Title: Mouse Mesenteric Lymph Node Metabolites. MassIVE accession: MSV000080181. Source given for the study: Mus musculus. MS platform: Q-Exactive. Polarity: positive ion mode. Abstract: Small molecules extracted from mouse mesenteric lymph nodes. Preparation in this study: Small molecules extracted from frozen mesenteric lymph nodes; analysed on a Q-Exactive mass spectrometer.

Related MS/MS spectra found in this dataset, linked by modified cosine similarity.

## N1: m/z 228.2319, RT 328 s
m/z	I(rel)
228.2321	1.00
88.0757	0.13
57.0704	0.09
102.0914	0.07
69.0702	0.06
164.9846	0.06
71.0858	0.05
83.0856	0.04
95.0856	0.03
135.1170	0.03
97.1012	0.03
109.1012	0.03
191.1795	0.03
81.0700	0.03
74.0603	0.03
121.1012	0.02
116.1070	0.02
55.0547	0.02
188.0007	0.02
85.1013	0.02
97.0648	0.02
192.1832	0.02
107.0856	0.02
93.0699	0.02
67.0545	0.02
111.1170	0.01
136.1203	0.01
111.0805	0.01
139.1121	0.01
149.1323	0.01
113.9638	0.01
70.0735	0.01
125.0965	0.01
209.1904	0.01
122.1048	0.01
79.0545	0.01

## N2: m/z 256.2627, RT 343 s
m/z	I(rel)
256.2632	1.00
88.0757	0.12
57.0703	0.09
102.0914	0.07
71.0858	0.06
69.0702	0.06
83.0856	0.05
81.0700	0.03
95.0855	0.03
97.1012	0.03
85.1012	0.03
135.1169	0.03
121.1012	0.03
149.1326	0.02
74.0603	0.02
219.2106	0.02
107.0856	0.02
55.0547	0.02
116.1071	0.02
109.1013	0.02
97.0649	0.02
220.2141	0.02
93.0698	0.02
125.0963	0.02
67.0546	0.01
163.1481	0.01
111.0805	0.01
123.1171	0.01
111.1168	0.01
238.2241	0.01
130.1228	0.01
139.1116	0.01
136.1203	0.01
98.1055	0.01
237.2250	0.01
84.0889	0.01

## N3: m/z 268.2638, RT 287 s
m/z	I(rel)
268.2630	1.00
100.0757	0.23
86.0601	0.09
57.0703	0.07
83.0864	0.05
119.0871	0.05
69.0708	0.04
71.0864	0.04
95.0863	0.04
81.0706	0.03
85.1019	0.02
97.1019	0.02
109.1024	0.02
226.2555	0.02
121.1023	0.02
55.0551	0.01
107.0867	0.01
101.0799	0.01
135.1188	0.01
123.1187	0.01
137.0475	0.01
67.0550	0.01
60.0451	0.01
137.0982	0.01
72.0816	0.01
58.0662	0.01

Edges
N2 = N1 +C2H4 (28.0309)
N3 = N2 +C (12.0010)

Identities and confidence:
N2: Tentative: Palmitamide (C16H33NO, [M+H]+), CCCCCCCCCCCCCCCC(N)=O, or a close isomer. Shorthand FA 16:0 amide. Chain, branch and double-bond positions are not determined. Compound class: Lipids and lipid-like molecules > Fatty Acyls.
N1: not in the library; C14H29NO as [M+H]+, related to N2 by -C2H4. Suggests C2H4 fewer (chain two carbons shorter).
N3: Ion formula C17H34NO+; adduct and structure open.
